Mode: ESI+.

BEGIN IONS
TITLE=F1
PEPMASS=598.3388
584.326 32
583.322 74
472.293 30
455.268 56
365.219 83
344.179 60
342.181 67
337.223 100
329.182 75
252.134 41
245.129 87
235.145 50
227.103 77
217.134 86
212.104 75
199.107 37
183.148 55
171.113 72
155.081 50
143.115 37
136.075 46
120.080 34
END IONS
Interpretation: No annotation. Retention time: 5.1 min.

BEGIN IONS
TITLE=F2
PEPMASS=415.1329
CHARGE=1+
256.096 16 C15H14NO3+ (loss of C6H9NO2S)
239.118 5
228.064 3
210.081 4
200.079 11
199.075 100 C13H11O2+ (*C(=O)c1c(OCC)ccc2ccccc12)
182.062 6 C9H12NOS+
181.064 13
172.048 11
171.044 92
143.049 4 C10H7O+
END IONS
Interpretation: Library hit: nafcillin; C21H22N2O5S; [M+H]+; CCOc1ccc2ccccc2c1C(=O)NC1C(=O)N2C1SC(C)(C)C2C(=O)O. Retention time: 6.0 min.

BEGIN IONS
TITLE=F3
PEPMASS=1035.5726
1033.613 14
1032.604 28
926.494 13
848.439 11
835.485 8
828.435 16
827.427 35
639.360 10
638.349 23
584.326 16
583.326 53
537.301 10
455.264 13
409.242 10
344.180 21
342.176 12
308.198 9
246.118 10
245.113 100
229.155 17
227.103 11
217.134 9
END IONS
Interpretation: Unknown. Retention time: 5.9 min.

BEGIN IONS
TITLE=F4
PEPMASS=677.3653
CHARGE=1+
677.358 13 C36H49N6O7+ precursor
523.291 12
484.298 14 C24H42N3O7+ (loss of C12H7N3)
377.224 15
376.223 64
353.201 11
337.222 11
302.148 24 C16H20N3O3+
284.136 14 C16H18N3O2+
279.169 15 C15H23N2O3+
245.126 22 C14H17N2O2+
244.129 14
243.132 10
229.154 35 C11H21N2O3+
217.134 25 C13H17N2O+
215.137 20 C10H19N2O3+
212.102 11 C9H14N3O3+
211.142 61 C11H19N2O2+
183.148 100 C10H19N2O+
155.082 47
127.085 19 C6H11N2O+
120.081 17 C8H10N+
END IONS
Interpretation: C36H49N6O7+; most likely C36H48N6O7 as [M+H]+. No structure assigned. Retention time: 5.3 min.
Chance of each structure for C36H48N6O7 [M+H]+: CC(C)CC(NC(=O)C1CCCN1C(=O)C(Cc1ccccc1)NC(=O)C1CCCN1C(=O)CN)C(=O)NC(Cc1ccccc1)C(=O)O (in silico) (0.07) | CCC(C)C(NC(=O)C1CCCN1C(=O)C(Cc1ccccc1)NC(=O)C1CCCN1C(=O)CN)C(=O)NC(Cc1ccccc1)C(=O)O (in silico) (0.04) | something else (0.89)

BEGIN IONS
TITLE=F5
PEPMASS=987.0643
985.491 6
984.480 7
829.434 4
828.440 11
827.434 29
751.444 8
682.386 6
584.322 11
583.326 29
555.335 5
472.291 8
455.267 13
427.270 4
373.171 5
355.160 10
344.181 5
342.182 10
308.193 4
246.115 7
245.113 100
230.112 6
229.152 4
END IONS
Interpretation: Not annotated. Retention time: 5.7 min.

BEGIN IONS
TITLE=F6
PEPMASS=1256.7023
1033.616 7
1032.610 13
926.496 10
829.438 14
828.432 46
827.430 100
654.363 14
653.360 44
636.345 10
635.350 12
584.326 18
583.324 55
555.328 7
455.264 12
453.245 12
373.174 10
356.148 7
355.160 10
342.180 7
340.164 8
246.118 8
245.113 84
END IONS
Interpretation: No annotation. Retention time: 5.6 min.

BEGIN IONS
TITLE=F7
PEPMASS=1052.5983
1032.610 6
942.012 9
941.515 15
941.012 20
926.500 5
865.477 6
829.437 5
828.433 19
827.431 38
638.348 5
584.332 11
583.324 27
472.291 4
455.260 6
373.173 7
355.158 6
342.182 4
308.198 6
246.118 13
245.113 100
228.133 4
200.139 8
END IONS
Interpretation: Not annotated. Retention time: 5.6 min.

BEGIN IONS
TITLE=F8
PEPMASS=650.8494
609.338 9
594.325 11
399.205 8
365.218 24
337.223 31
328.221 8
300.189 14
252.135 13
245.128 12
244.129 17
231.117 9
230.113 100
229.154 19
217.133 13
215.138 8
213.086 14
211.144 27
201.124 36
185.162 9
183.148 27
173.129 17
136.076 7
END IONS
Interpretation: Not annotated. Retention time: 5.1 min.

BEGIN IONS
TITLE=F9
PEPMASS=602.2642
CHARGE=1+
487.204 4
459.206 8
360.191 17
341.134 5
340.132 31
337.223 5
332.146 3
263.139 13
257.096 7
246.131 5
245.128 38
243.079 7
230.113 6 C9H16N3O4+
229.153 3
218.137 13
217.133 100 C13H17N2O+
215.083 4
183.147 4
167.081 15 C8H11N2O2+
136.075 3
120.080 4
116.070 11 C5H10NO2+
END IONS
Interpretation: C29H40N5O7S+; most likely C29H39N5O7S as [M+H]+. No structure assigned. Retention time: 4.8 min.
Chance of each structure for C29H39N5O7S [M+H]+: CSCCC(NC(=O)C1CCC(=O)N1)C(=O)N1CCCC1C(=O)NC(Cc1ccccc1)C(=O)N1CCCC1C(=O)O (in silico) (0.22) | something else (0.78)

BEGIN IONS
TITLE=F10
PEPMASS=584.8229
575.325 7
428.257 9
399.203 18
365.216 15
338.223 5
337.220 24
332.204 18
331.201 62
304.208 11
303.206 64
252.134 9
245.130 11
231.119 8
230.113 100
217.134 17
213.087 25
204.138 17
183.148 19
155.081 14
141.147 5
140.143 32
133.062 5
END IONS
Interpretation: Not annotated. Retention time: 5.7 min.

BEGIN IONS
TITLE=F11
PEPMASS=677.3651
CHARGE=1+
677.365 13 C36H49N6O7+ precursor
523.290 8
512.285 9
484.291 7
399.202 14
377.226 24
376.224 82
371.209 9 C25H27N2O+
302.150 15
284.139 19 C16H18N3O2+
279.171 12 C20H23O+
274.155 8
245.127 11 C14H17N2O2+
229.154 24 C11H21N2O3+
217.133 14 C13H17N2O+
212.148 8
211.144 67 C11H19N2O2+
184.150 13
183.149 100 C10H19N2O+
155.082 42 C7H11N2O2+
127.087 21 C6H11N2O+
120.081 8 C8H10N+
END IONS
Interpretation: C36H49N6O7+; most likely C36H48N6O7 as [M+H]+. No structure assigned. Retention time: 5.2 min.

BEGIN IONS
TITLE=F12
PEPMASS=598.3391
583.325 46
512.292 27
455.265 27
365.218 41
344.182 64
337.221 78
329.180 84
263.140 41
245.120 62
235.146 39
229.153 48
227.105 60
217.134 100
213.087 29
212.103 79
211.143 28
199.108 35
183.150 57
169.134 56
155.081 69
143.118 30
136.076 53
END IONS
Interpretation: Unknown. Retention time: 5.1 min.

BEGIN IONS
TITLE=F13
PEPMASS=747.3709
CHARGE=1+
632.307 5 C34H42N5O7+ (loss of C5H9NO2)
604.312 6
470.246 4
469.243 16
441.249 4
377.190 6
376.187 29
372.192 10
279.134 9
262.127 7
261.123 47 C14H17N2O3+
234.132 15
233.128 100 C13H17N2O2+
116.070 5 C5H10NO2+
END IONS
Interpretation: C39H51N6O9+; most likely C39H50N6O9 as [M+H]+. No structure assigned. Retention time: 5.3 min.

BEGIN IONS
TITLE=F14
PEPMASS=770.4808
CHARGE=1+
770.477 5 C40H64N7O8+ precursor
572.341 4
475.283 5
474.278 29
473.275 100
428.212 11
376.223 14
360.192 4
342.181 3
279.169 5 C15H23N2O3+
245.128 6 C14H17N2O2+
230.115 3
217.133 4
199.144 10 C10H19N2O2+
197.128 4
171.148 4 C9H19N2O+
120.080 3
END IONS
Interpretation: C40H64N7O8+; most likely C40H63N7O8 as [M+H]+. No structure assigned. Retention time: 5.2 min.
Chance of each structure for C40H63N7O8 [M+H]+: CC(C)CC(NC(=O)C(Cc1ccccc1)NC(=O)C1CCCN1C(=O)C1CCCN1C(=O)C(NC(=O)C(NC(=O)C(N)C(C)C)C(C)C)C(C)C)C(=O)O (in silico) (0.15) | something else (0.85)

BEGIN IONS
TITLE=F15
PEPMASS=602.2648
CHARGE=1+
459.206 6
365.216 5 C18H29N4O4+
361.192 5
360.192 16
341.138 5
340.132 34
337.224 6
263.138 13 C14H19N2O3+
257.097 6 C16H17OS+
246.131 7
245.128 39
243.080 8
230.114 15
229.153 4 C11H21N2O3+
226.119 4
218.137 14
217.133 100 C13H17N2O+
213.086 7 C9H13N2O4+
183.149 4 C10H19N2O+
167.082 13 C8H11N2O2+
136.075 4
116.070 12 C5H10NO2+
END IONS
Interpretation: C29H40N5O7S+; most likely C29H39N5O7S as [M+H]+. No structure assigned. Retention time: 4.8 min.
Chance of each structure for C29H39N5O7S [M+H]+: CSCCC(NC(=O)C1CCC(=O)N1)C(=O)N1CCCC1C(=O)NC(Cc1ccccc1)C(=O)N1CCCC1C(=O)O (in silico) (0.22) | something else (0.78)

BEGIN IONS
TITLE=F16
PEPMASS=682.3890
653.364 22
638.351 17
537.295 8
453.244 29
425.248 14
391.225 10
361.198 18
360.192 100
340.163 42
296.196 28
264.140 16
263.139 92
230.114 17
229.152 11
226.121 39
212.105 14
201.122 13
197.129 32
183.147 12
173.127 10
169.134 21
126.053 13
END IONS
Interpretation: No confident match or formula. Retention time: 5.5 min.

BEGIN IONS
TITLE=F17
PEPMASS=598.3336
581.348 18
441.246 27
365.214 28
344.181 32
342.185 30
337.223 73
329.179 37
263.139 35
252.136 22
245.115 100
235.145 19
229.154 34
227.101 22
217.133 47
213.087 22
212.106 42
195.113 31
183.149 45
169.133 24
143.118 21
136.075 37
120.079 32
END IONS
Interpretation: No annotation. Retention time: 5.2 min.

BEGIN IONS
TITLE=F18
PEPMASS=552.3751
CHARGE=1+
552.374 13 C28H50N5O6+ precursor
439.292 3
342.239 5
337.223 5 C17H29N4O3+
324.228 10 C17H30N3O3+
306.217 4
230.157 13
230.113 9
229.154 100 C11H21N2O3+
212.147 6
211.144 49 C11H19N2O2+
184.152 4
183.149 39 C10H19N2O+
155.081 4
136.075 4
END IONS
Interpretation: C28H50N5O6+; most likely C28H49N5O6 as [M+H]+. No structure assigned. Retention time: 4.8 min.
Chance of each structure for C28H49N5O6 [M+H]+: CC(C)CC(N)C(=O)N1CCCC1C(=O)NC(CC(C)C)C(=O)N1CCCC1C(=O)NC(CC(C)C)C(=O)O (0.11) | CCC(C)C(N)C(=O)N1CCCC1C(=O)NC(C(=O)N1CCCC1C(=O)NC(C(=O)O)C(C)CC)C(C)CC (in silico) (0.04) | something else (0.85)

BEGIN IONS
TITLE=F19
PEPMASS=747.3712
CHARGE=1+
632.309 4 C34H42N5O7+ (loss of C5H9NO2)
604.314 5
470.248 4
469.244 13
377.190 8
376.186 27
372.192 11
279.133 10
262.126 7
261.123 46
234.130 13
233.128 100 C13H17N2O2+
116.070 4 C5H10NO2+
END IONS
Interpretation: C39H51N6O9+; most likely C39H50N6O9 as [M+H]+. No structure assigned. Retention time: 5.3 min.

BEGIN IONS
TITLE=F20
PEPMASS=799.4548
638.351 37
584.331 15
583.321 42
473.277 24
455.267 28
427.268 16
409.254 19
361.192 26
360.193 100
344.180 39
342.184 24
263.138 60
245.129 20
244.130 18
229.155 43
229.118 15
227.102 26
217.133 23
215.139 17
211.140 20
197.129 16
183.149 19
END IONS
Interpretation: Unassigned. Retention time: 5.9 min.

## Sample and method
Sample origin: Staphylococcus aureus
MS platform: impact
Sample: strain: LAC; time: 3.5 h; medium: CA-MHB; method: positive polarity, MS2
Dataset: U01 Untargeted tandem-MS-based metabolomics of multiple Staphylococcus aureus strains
